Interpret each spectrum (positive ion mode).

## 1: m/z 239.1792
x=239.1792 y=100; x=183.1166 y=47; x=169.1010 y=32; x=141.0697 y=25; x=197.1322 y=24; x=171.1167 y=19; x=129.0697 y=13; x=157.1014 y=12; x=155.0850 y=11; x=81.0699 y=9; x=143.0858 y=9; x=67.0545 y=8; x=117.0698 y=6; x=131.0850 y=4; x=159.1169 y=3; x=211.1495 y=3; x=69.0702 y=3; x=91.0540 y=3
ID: The ion is C18H23+. Elutes at 347 s.
Peak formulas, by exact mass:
67.0545 = C5H7+ loss of C13H16
69.0702 = C5H9+ loss of C13H14
81.0699 = C6H9+ loss of C12H14
91.0540 = C7H7+ loss of C11H16
117.0698 = C9H9+ loss of C9H14
129.0697 = C10H9+ loss of C8H14
131.0850 = C10H11+ loss of C8H12
141.0697 = C11H9+ loss of C7H14
143.0858 = C11H11+ loss of C7H12
155.0850 = C12H11+ loss of C6H12
157.1014 = C12H13+ loss of C6H10
159.1169 = C12H15+ loss of C6H8
169.1010 = C13H13+ loss of C5H10
171.1167 = C13H15+ loss of C5H8
183.1166 = C14H15+ loss of C4H8
197.1322 = C15H17+ loss of C3H6
239.1792 = precursor

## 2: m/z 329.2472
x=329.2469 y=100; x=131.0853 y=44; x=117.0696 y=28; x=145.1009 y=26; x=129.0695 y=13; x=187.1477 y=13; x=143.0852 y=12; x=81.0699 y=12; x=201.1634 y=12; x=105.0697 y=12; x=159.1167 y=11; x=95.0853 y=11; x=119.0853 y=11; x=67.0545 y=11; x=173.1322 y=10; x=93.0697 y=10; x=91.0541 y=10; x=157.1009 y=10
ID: The ion is C22H33O2+. Elutes at 350 s.
Peak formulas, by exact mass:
67.0545 = C5H7+
81.0699 = C6H9+
91.0541 = C7H7+
93.0697 = C7H9+
95.0853 = C7H11+
105.0697 = C8H9+
117.0696 = C9H9+
119.0853 = C9H11+
129.0695 = C10H9+
131.0853 = C10H11+ loss of C12H22O2
143.0852 = C11H11+ loss of C11H22O2
145.1009 = C11H13+ loss of C11H20O2
157.1009 = C12H13+ loss of C10H20O2
159.1167 = C12H15+ loss of C10H18O2
173.1322 = C13H17+ loss of C9H16O2
187.1477 = C14H19+ loss of C8H14O2
201.1634 = C15H21+ loss of C7H12O2
329.2469 = precursor

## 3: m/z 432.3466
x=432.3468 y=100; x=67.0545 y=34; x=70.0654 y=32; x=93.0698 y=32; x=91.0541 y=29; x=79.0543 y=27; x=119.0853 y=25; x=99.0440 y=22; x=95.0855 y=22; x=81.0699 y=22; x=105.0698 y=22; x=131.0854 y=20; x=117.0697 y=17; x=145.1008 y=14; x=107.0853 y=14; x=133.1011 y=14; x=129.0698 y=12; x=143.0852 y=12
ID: The ion is C27H46NO3+. Elutes at 350 s.
Peak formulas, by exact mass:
67.0545 = C5H7+
70.0654 = C4H8N+
79.0543 = C6H7+
81.0699 = C6H9+
91.0541 = C7H7+
93.0698 = C7H9+
95.0855 = C7H11+
99.0440 = C5H7O2+
105.0698 = C8H9+
107.0853 = C8H11+
117.0697 = C9H9+
119.0853 = C9H11+
129.0698 = C10H9+
131.0854 = C10H11+
133.1011 = C10H13+
143.0852 = C11H11+
145.1008 = C11H13+
432.3468 = precursor

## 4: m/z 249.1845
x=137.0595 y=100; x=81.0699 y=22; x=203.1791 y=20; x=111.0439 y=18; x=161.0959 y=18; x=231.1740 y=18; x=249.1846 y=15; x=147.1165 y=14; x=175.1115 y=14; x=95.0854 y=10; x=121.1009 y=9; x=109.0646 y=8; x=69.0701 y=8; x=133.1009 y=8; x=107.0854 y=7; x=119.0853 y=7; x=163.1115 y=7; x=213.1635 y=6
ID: The ion is C16H25O2+. Elutes at 350 s.
Peak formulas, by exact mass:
69.0701 = C5H9+ loss of C11H16O2
81.0699 = C6H9+ loss of C10H16O2
95.0854 = C7H11+ loss of C9H14O2
107.0854 = C8H11+ loss of C8H14O2
109.0646 = C7H9O+ loss of C9H16O
111.0439 = C6H7O2+ loss of C10H18
119.0853 = C9H11+ loss of C7H14O2
121.1009 = C9H13+ loss of C7H12O2
133.1009 = C10H13+ loss of C6H12O2
137.0595 = C8H9O2+ loss of C8H16
147.1165 = C11H15+ loss of C5H10O2
161.0959 = C11H13O+ loss of C5H12O
163.1115 = C11H15O+ loss of C5H10O
175.1115 = C12H15O+ loss of C4H10O
203.1791 = C15H23+ loss of CH2O2
213.1635 = C16H21+ loss of 2 H2O
231.1740 = C16H23O+ loss of H2O
249.1846 = precursor

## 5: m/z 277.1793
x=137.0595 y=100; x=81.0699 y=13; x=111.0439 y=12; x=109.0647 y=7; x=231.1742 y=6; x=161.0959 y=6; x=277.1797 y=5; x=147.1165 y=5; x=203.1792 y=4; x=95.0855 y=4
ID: The ion is C17H25O3+. Elutes at 351 s.
Peak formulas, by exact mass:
81.0699 = C6H9+ loss of C11H16O3
95.0855 = C7H11+ loss of C10H14O3
109.0647 = C7H9O+ loss of C10H16O2
111.0439 = C6H7O2+ loss of C11H18O
137.0595 = C8H9O2+ loss of C9H16O
147.1165 = C11H15+ loss of C6H10O3
161.0959 = C11H13O+ loss of C6H12O2
203.1792 = C15H23+ loss of C2H2O3
231.1742 = C16H23O+ loss of CH2O2
277.1797 = precursor

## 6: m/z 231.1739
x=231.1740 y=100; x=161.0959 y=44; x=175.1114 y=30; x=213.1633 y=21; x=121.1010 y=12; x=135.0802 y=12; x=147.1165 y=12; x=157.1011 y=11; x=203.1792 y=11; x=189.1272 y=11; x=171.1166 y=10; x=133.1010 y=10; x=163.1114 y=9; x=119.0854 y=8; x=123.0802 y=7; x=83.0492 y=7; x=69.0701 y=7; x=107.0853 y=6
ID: The ion is C16H23O+. Elutes at 351 s.
Peak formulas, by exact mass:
69.0701 = C5H9+ loss of C11H14O
83.0492 = C5H7O+ loss of C11H16
107.0853 = C8H11+ loss of C8H12O
119.0854 = C9H11+ loss of C7H12O
121.1010 = C9H13+ loss of C7H10O
123.0802 = C8H11O+ loss of C8H12
133.1010 = C10H13+ loss of C6H10O
135.0802 = C9H11O+ loss of C7H12
147.1165 = C11H15+ loss of C5H8O
157.1011 = C12H13+ loss of C4H10O
161.0959 = C11H13O+ loss of C5H10
163.1114 = C11H15O+ loss of C5H8
171.1166 = C13H15+ loss of C3H8O
175.1114 = C12H15O+ loss of C4H8
189.1272 = C13H17O+ loss of C3H6
203.1792 = C15H23+ loss of CO
213.1633 = C16H21+ loss of H2O
231.1740 = precursor

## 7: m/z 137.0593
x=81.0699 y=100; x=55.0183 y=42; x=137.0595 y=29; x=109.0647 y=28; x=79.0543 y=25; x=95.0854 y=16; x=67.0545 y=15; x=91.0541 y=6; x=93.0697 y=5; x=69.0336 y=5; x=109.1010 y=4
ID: The ion is C8H9O2+. Elutes at 352 s.
Peak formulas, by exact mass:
55.0183 = C3H3O+ loss of C5H6O
67.0545 = C5H7+ loss of C3H2O2
69.0336 = C4H5O+ loss of C4H4O
79.0543 = C6H7+ loss of C2H2O2
81.0699 = C6H9+ loss of C2O2
91.0541 = C7H7+ loss of CH2O2
93.0697 = C7H9+ loss of CO2
109.0647 = C7H9O+ loss of CO
137.0595 = precursor

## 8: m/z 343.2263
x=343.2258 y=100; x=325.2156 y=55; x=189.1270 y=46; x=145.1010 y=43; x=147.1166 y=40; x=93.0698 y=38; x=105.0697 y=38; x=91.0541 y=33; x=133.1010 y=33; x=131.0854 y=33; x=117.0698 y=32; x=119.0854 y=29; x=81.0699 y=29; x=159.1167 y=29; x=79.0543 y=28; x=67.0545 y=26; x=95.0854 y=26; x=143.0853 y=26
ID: The ion is C22H31O3+. Elutes at 352 s.
Peak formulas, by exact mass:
67.0545 = C5H7+
79.0543 = C6H7+
81.0699 = C6H9+
91.0541 = C7H7+
93.0698 = C7H9+
95.0854 = C7H11+
105.0697 = C8H9+
117.0698 = C9H9+
119.0854 = C9H11+
131.0854 = C10H11+
133.1010 = C10H13+
143.0853 = C11H11+
145.1010 = C11H13+ loss of C11H18O3
147.1166 = C11H15+ loss of C11H16O3
159.1167 = C12H15+ loss of C10H16O3
189.1270 = C13H17O+ loss of C9H14O2
325.2156 = C22H29O2+ loss of H2O
343.2258 = precursor

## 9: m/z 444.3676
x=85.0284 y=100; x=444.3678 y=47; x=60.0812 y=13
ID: Fragments are those of a acylcarnitine. Mass fits CAR 18:0;O, C25H49NO5, as [M+H]+. Elutes at 354 s.
Peak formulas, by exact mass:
60.0812 = C3H10N+
85.0284 = C4H5O2+
444.3678 = precursor

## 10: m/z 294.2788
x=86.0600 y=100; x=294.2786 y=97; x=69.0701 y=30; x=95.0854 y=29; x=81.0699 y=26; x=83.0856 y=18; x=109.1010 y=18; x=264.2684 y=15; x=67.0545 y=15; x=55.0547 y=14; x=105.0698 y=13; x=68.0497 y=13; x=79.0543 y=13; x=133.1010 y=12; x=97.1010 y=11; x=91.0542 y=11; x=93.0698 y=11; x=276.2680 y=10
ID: The ion is C19H36NO+. Elutes at 356 s.
Peak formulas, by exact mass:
55.0547 = C4H7+
67.0545 = C5H7+
68.0497 = C4H6N+
69.0701 = C5H9+
79.0543 = C6H7+
81.0699 = C6H9+
83.0856 = C6H11+
86.0600 = C4H8NO+
91.0542 = C7H7+
93.0698 = C7H9+
95.0854 = C7H11+ loss of C12H25NO
97.1010 = C7H13+ loss of C12H23NO
105.0698 = C8H9+ loss of C11H27NO
109.1010 = C8H13+ loss of C11H23NO
133.1010 = C10H13+ loss of C9H23NO
264.2684 = C18H34N+ loss of CH2O
276.2680 = C19H34N+ loss of H2O
294.2786 = precursor

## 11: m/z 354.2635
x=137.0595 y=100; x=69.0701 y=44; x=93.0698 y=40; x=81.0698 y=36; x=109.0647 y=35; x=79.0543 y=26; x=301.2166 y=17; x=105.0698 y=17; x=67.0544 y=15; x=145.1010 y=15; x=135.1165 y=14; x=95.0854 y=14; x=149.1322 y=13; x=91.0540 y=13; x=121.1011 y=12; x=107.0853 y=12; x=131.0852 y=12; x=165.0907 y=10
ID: Ion C20H36NO4+, likely [M+NH4]+ of C20H32O4; structure open. Elutes at 357 s.
Peak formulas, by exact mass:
67.0544 = C5H7+
69.0701 = C5H9+
79.0543 = C6H7+
81.0698 = C6H9+
91.0540 = C7H7+
93.0698 = C7H9+
95.0854 = C7H11+
105.0698 = C8H9+
107.0853 = C8H11+
109.0647 = C7H9O+
121.1011 = C9H13+
131.0852 = C10H11+
135.1165 = C10H15+
137.0595 = C8H9O2+
145.1010 = C11H13+
149.1322 = C11H17+
165.0907 = C10H13O2+ loss of C10H23NO2
301.2166 = C20H29O2+ loss of 2 H2O + NH3

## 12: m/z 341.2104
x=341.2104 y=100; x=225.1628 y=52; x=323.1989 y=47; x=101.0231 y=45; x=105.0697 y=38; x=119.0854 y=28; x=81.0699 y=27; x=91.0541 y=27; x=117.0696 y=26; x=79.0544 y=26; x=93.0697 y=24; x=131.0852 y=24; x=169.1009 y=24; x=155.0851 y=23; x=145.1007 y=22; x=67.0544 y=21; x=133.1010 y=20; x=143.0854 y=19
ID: The ion is C22H29O3+. Elutes at 358 s.
Peak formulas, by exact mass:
67.0544 = C5H7+
79.0544 = C6H7+
81.0699 = C6H9+
91.0541 = C7H7+
93.0697 = C7H9+
101.0231 = C4H5O3+
105.0697 = C8H9+
117.0696 = C9H9+
119.0854 = C9H11+
131.0852 = C10H11+
133.1010 = C10H13+
143.0854 = C11H11+ loss of C11H18O3
145.1007 = C11H13+ loss of C11H16O3
155.0851 = C12H11+ loss of C10H18O3
169.1009 = C13H13+ loss of C9H16O3
225.1628 = C17H21+ loss of C5H8O3
341.2104 = precursor

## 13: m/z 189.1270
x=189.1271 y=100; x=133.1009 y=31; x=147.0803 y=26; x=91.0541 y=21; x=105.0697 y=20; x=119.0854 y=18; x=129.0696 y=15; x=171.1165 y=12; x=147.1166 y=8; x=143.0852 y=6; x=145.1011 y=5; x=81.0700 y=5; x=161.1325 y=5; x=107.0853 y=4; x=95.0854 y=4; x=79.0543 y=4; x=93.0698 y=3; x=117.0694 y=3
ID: The ion is C13H17O+. Elutes at 359 s.
Peak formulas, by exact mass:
79.0543 = C6H7+ loss of C7H10O
81.0700 = C6H9+ loss of C7H8O
91.0541 = C7H7+ loss of C6H10O
93.0698 = C7H9+ loss of C6H8O
95.0854 = C7H11+ loss of C6H6O
105.0697 = C8H9+ loss of C5H8O
107.0853 = C8H11+ loss of C5H6O
117.0694 = C9H9+ loss of C4H8O
119.0854 = C9H11+ loss of C4H6O
129.0696 = C10H9+ loss of C3H8O
133.1009 = C10H13+ loss of C3H4O
143.0852 = C11H11+ loss of C2H6O
145.1011 = C11H13+ loss of C2H4O
147.0803 = C10H11O+ loss of C3H6
147.1166 = C11H15+ loss of C2H2O
161.1325 = C12H17+ loss of CO
171.1165 = C13H15+ loss of H2O
189.1271 = precursor

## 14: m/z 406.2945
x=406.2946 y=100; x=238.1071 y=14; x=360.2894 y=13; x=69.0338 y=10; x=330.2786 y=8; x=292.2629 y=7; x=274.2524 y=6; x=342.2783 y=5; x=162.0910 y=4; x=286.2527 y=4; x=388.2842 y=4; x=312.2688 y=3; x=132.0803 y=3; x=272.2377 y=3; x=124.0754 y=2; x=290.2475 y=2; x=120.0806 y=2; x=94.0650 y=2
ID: The ion is C24H40NO4+. Elutes at 359 s.
Peak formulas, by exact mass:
69.0338 = C4H5O+
94.0650 = C6H8N+
120.0806 = C8H10N+
124.0754 = C7H10NO+
132.0803 = C9H10N+
162.0910 = C10H12NO+
238.1071 = C12H16NO4+ loss of C12H24
272.2377 = C19H30N+ loss of C5H10O4
274.2524 = C19H32N+ loss of C5H8O4
286.2527 = C20H32N+ loss of C4H8O4
290.2475 = C19H32NO+ loss of C5H8O3
292.2629 = C19H34NO+ loss of C5H6O3
312.2688 = C22H34N+ loss of C2H6O4
330.2786 = C22H36NO+ loss of C2H4O3
342.2783 = C23H36NO+ loss of CH2O2 + H2O
360.2894 = C23H38NO2+ loss of CH2O2
388.2842 = C24H38NO3+ loss of H2O
406.2946 = precursor

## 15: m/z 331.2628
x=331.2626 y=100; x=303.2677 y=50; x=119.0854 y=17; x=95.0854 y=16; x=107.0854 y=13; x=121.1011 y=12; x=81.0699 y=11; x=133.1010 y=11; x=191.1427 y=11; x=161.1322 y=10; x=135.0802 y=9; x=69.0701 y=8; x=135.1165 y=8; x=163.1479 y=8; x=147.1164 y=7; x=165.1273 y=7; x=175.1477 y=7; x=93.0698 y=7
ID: The ion is C22H35O2+. Elutes at 360 s.
Peak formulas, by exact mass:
69.0701 = C5H9+
81.0699 = C6H9+
93.0698 = C7H9+
95.0854 = C7H11+
107.0854 = C8H11+
119.0854 = C9H11+
121.1011 = C9H13+
133.1010 = C10H13+ loss of C12H22O2
135.0802 = C9H11O+ loss of C13H24O
135.1165 = C10H15+ loss of C12H20O2
147.1164 = C11H15+ loss of C11H20O2
161.1322 = C12H17+ loss of C10H18O2
163.1479 = C12H19+ loss of C10H16O2
165.1273 = C11H17O+ loss of C11H18O
175.1477 = C13H19+ loss of C9H16O2
191.1427 = C13H19O+ loss of C9H16O
303.2677 = C21H35O+ loss of CO
331.2626 = precursor

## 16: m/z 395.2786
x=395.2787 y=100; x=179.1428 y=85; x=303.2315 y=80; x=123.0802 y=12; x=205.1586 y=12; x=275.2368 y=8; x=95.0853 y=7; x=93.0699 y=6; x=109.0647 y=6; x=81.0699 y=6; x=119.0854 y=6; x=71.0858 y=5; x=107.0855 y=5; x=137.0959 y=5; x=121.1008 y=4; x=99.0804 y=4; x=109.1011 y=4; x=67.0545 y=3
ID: The ion is C23H39O5+. Elutes at 361 s.
Peak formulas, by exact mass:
67.0545 = C5H7+
71.0858 = C5H11+
81.0699 = C6H9+
93.0699 = C7H9+
95.0853 = C7H11+
99.0804 = C6H11O+
107.0855 = C8H11+
109.0647 = C7H9O+
109.1011 = C8H13+
119.0854 = C9H11+
121.1008 = C9H13+
123.0802 = C8H11O+
137.0959 = C9H13O+
179.1428 = C12H19O+
205.1586 = C14H21O+ loss of C9H18O4
275.2368 = C19H31O+ loss of C4H8O4
303.2315 = C20H31O2+ loss of C3H8O3
395.2787 = precursor

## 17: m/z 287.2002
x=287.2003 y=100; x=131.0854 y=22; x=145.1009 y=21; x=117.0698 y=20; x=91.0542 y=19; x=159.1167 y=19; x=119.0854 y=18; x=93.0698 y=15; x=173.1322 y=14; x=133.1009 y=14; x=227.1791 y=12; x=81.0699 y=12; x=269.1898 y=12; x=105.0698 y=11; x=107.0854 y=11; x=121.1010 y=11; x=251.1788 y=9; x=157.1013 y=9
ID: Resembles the [M+H-H2O]+ spectrum of FA 20:5;O (m/z 301.2162); the precursor differs by -CH2. That gives C19H27O2+. The link is tentative. Elutes at 362 s.
Peak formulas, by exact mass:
81.0699 = C6H9+
91.0542 = C7H7+ loss of C12H20O2
93.0698 = C7H9+ loss of C12H18O2
105.0698 = C8H9+ loss of C11H18O2
107.0854 = C8H11+ loss of C11H16O2
117.0698 = C9H9+ loss of C10H18O2
119.0854 = C9H11+ loss of C10H16O2
121.1010 = C9H13+ loss of C10H14O2
131.0854 = C10H11+ loss of C9H16O2
133.1009 = C10H13+ loss of C9H14O2
145.1009 = C11H13+ loss of C8H14O2
157.1013 = C12H13+ loss of C7H14O2
159.1167 = C12H15+ loss of C7H12O2
173.1322 = C13H17+ loss of C6H10O2
227.1791 = C17H23+ loss of C2H4O2
251.1788 = C19H23+ loss of 2 H2O
269.1898 = C19H25O+ loss of H2O
287.2003 = precursor

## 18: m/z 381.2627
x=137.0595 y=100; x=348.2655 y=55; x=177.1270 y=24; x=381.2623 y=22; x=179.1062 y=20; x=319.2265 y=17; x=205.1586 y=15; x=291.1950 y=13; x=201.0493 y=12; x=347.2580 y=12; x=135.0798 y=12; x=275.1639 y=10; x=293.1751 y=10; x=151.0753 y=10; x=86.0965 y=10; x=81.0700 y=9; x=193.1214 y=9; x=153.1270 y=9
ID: Ion formula probably C22H37O5+. This ion alone may not settle the call. Elutes at 362 s.
Peak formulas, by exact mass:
81.0700 = C6H9+
135.0798 = C9H11O+
137.0595 = C8H9O2+
151.0753 = C9H11O2+
153.1270 = C10H17O+
177.1270 = C12H17O+
179.1062 = C11H15O2+
193.1214 = C12H17O2+ loss of C10H20O3
205.1586 = C14H21O+ loss of C8H16O4
291.1950 = C18H27O3+ loss of C4H10O2
293.1751 = C17H25O4+ loss of C5H12O
319.2265 = C20H31O3+ loss of C2H6O2
381.2623 = precursor

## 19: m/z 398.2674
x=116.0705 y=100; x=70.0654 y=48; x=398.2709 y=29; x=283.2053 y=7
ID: Level 4: C25H36NO3+. Elutes at 363 s.
Peak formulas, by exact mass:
70.0654 = C4H8N+
116.0705 = C5H10NO2+
283.2053 = C20H27O+ loss of C5H9NO2
398.2709 = precursor

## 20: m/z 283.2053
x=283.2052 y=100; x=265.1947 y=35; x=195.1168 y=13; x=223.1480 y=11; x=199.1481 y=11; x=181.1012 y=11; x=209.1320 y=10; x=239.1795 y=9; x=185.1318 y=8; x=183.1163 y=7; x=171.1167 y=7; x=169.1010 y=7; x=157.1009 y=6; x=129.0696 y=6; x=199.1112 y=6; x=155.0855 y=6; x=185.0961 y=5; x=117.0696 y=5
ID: The ion is C20H27O+. Elutes at 363 s.
Peak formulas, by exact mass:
117.0696 = C9H9+ loss of C11H18O
129.0696 = C10H9+ loss of C10H18O
155.0855 = C12H11+ loss of C8H16O
157.1009 = C12H13+ loss of C8H14O
169.1010 = C13H13+ loss of C7H14O
171.1167 = C13H15+ loss of C7H12O
181.1012 = C14H13+ loss of C6H14O
183.1163 = C14H15+ loss of C6H12O
185.0961 = C13H13O+ loss of C7H14
185.1318 = C14H17+ loss of C6H10O
195.1168 = C15H15+ loss of C5H12O
199.1112 = C14H15O+ loss of C6H12
199.1481 = C15H19+ loss of C5H8O
209.1320 = C16H17+ loss of C4H10O
223.1480 = C17H19+ loss of C3H8O
239.1795 = C18H23+ loss of C2H4O
265.1947 = C20H25+ loss of H2O
283.2052 = precursor

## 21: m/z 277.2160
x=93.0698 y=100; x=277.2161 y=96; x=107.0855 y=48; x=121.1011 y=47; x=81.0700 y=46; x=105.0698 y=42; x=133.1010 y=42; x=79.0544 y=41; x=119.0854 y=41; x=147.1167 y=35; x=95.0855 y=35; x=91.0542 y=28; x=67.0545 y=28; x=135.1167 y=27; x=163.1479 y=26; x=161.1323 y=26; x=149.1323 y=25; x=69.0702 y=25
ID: The ion is C18H29O2+. Elutes at 368 s.
Peak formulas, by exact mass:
67.0545 = C5H7+
69.0702 = C5H9+
79.0544 = C6H7+ loss of C12H22O2
81.0700 = C6H9+ loss of C12H20O2
91.0542 = C7H7+ loss of C11H22O2
93.0698 = C7H9+ loss of C11H20O2
95.0855 = C7H11+ loss of C11H18O2
105.0698 = C8H9+ loss of C10H20O2
107.0855 = C8H11+ loss of C10H18O2
119.0854 = C9H11+ loss of C9H18O2
121.1011 = C9H13+ loss of C9H16O2
133.1010 = C10H13+ loss of C8H16O2
135.1167 = C10H15+ loss of C8H14O2
147.1167 = C11H15+ loss of C7H14O2
149.1323 = C11H17+ loss of C7H12O2
161.1323 = C12H17+ loss of C6H12O2
163.1479 = C12H19+ loss of C6H10O2
277.2161 = precursor

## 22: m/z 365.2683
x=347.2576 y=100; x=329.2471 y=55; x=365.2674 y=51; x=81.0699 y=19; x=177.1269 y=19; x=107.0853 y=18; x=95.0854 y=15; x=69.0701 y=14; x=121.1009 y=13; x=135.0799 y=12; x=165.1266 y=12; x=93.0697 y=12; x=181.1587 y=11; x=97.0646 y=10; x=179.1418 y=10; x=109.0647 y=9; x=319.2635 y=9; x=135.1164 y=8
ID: Ion C22H37O4+, likely [M+H]+ of C22H36O4; structure open. Elutes at 368 s.
Peak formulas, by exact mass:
69.0701 = C5H9+
81.0699 = C6H9+
93.0697 = C7H9+
95.0854 = C7H11+
97.0646 = C6H9O+
107.0853 = C8H11+
109.0647 = C7H9O+
121.1009 = C9H13+
135.0799 = C9H11O+
135.1164 = C10H15+
165.1266 = C11H17O+
177.1269 = C12H17O+ loss of C10H20O3
181.1587 = C12H21O+ loss of C10H16O3
319.2635 = C21H35O2+ loss of CH2O2
329.2471 = C22H33O2+ loss of 2 H2O
347.2576 = C22H35O3+ loss of H2O
365.2674 = precursor

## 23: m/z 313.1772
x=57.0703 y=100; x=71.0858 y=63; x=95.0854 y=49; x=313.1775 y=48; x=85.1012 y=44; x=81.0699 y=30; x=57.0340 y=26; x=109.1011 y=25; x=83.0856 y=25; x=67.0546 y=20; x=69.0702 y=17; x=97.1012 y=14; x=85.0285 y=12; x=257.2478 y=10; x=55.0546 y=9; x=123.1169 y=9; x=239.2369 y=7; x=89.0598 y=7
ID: The ion is C18H26NaO3+. This ion alone may not settle the call. Elutes at 368 s.
Peak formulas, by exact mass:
55.0546 = C4H7+
57.0340 = C3H5O+
57.0703 = C4H9+
67.0546 = C5H7+
69.0702 = C5H9+
71.0858 = C5H11+
81.0699 = C6H9+
83.0856 = C6H11+
85.0285 = C4H5O2+
85.1012 = C6H13+
95.0854 = C7H11+
97.1012 = C7H13+
109.1011 = C8H13+
123.1169 = C9H15+ loss of C9H11NaO3
313.1775 = precursor

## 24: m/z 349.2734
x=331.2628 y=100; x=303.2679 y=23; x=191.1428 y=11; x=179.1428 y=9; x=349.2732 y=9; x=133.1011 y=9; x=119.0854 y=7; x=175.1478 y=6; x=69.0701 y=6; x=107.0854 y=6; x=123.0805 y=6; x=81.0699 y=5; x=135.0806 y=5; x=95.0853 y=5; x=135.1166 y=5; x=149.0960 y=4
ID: The ion is C22H37O3+. Elutes at 369 s.
Peak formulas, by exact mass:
69.0701 = C5H9+
81.0699 = C6H9+
95.0853 = C7H11+
107.0854 = C8H11+
119.0854 = C9H11+
123.0805 = C8H11O+
133.1011 = C10H13+
135.0806 = C9H11O+
135.1166 = C10H15+
149.0960 = C10H13O+
175.1478 = C13H19+ loss of C9H18O3
179.1428 = C12H19O+ loss of C10H18O2
191.1428 = C13H19O+ loss of C9H18O2
303.2679 = C21H35O+ loss of CH2O2
331.2628 = C22H35O2+ loss of H2O
349.2732 = precursor
Structure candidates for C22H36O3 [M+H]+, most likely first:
6% CC=Cc1oc(CCCCCCCCCCCCC(=O)O)c(C)c1C (in silico)
6% CCCC=Cc1oc(CCCCCCCCCCC(=O)O)c(C)c1C
88% not listed

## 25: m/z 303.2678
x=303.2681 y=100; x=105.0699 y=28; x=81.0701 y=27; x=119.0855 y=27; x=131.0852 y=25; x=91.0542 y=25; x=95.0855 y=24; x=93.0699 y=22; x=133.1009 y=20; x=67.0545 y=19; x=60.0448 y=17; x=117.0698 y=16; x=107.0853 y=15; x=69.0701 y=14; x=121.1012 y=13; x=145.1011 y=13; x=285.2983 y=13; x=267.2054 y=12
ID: The ion is C21H35O+. Co-elutes with scan 24, which gives this ion as a fragment: possibly formed in the source. Elutes at 369 s.
Peak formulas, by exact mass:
67.0545 = C5H7+
69.0701 = C5H9+
81.0701 = C6H9+
91.0542 = C7H7+
93.0699 = C7H9+
95.0855 = C7H11+
105.0699 = C8H9+ loss of C13H26O
107.0853 = C8H11+ loss of C13H24O
117.0698 = C9H9+ loss of C12H26O
119.0855 = C9H11+ loss of C12H24O
121.1012 = C9H13+ loss of C12H22O
131.0852 = C10H11+ loss of C11H24O
133.1009 = C10H13+ loss of C11H22O
145.1011 = C11H13+ loss of C10H22O
303.2681 = precursor

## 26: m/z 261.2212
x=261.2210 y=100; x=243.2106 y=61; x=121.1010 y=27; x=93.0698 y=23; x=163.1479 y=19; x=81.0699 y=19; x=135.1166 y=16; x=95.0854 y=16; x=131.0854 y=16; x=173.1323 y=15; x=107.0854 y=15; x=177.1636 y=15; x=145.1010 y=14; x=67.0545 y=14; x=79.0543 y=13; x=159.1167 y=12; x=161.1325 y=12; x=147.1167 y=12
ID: The ion is C18H29O+. Class: Fatty Acyls. Elutes at 370 s.
Peak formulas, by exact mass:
67.0545 = C5H7+ loss of C13H22O
79.0543 = C6H7+ loss of C12H22O
81.0699 = C6H9+ loss of C12H20O
93.0698 = C7H9+ loss of C11H20O
95.0854 = C7H11+ loss of C11H18O
107.0854 = C8H11+ loss of C10H18O
121.1010 = C9H13+ loss of C9H16O
131.0854 = C10H11+ loss of C8H18O
135.1166 = C10H15+ loss of C8H14O
145.1010 = C11H13+ loss of C7H16O
147.1167 = C11H15+ loss of C7H14O
159.1167 = C12H15+ loss of C6H14O
161.1325 = C12H17+ loss of C6H12O
163.1479 = C12H19+ loss of C6H10O
173.1323 = C13H17+ loss of C5H12O
177.1636 = C13H21+ loss of C5H8O
243.2106 = C18H27+ loss of H2O
261.2210 = precursor

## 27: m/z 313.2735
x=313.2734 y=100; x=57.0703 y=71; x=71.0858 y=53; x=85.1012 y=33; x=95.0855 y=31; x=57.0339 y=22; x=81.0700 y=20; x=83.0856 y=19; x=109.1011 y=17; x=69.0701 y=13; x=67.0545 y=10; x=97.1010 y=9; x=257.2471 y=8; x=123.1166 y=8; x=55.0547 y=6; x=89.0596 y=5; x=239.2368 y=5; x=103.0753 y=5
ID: The ion is C19H37O3+. Class: Glycerolipids. Elutes at 370 s.
Peak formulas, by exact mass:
55.0547 = C4H7+
57.0339 = C3H5O+
57.0703 = C4H9+
67.0545 = C5H7+
69.0701 = C5H9+
71.0858 = C5H11+
81.0700 = C6H9+
83.0856 = C6H11+
85.1012 = C6H13+
95.0855 = C7H11+
97.1010 = C7H13+
103.0753 = C5H11O2+
109.1011 = C8H13+
123.1166 = C9H15+ loss of C10H22O3
239.2368 = C16H31O+ loss of C3H6O2
257.2471 = C16H33O2+ loss of C3H4O
313.2734 = precursor

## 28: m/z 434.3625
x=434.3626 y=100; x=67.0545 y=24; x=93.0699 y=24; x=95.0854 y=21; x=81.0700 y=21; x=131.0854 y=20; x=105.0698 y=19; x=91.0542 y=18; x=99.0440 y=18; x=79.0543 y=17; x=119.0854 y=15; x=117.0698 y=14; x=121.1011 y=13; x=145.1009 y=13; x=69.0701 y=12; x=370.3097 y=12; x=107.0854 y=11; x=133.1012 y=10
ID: Ion C27H48NO3+, likely [M]+ of C27H48NO3; structure open. Elutes at 371 s.
Peak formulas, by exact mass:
67.0545 = C5H7+
69.0701 = C5H9+
79.0543 = C6H7+
81.0700 = C6H9+
91.0542 = C7H7+
93.0699 = C7H9+
95.0854 = C7H11+
99.0440 = C5H7O2+
105.0698 = C8H9+
107.0854 = C8H11+
117.0698 = C9H9+
119.0854 = C9H11+
121.1011 = C9H13+
131.0854 = C10H11+
133.1012 = C10H13+
145.1009 = C11H13+
370.3097 = C25H40NO+ loss of C2H8O2
434.3626 = precursor

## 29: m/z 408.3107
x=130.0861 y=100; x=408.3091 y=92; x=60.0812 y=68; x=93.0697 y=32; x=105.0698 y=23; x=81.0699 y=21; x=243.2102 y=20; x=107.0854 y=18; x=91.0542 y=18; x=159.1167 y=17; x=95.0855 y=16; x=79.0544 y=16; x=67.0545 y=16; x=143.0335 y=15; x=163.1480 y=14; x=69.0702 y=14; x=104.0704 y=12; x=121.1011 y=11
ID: The ion is C24H42NO4+. Elutes at 372 s.
Peak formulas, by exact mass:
60.0812 = C3H10N+
67.0545 = C5H7+
69.0702 = C5H9+
79.0544 = C6H7+
81.0699 = C6H9+
91.0542 = C7H7+
93.0697 = C7H9+
95.0855 = C7H11+
104.0704 = C4H10NO2+
105.0698 = C8H9+
107.0854 = C8H11+
121.1011 = C9H13+
130.0861 = C6H12NO2+
143.0335 = C6H7O4+
159.1167 = C12H15+
163.1480 = C12H19+
243.2102 = C18H27+ loss of C6H15NO4
408.3091 = precursor

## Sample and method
Source given for the study: environmental samples
MS platform: Q Exactive
Preparation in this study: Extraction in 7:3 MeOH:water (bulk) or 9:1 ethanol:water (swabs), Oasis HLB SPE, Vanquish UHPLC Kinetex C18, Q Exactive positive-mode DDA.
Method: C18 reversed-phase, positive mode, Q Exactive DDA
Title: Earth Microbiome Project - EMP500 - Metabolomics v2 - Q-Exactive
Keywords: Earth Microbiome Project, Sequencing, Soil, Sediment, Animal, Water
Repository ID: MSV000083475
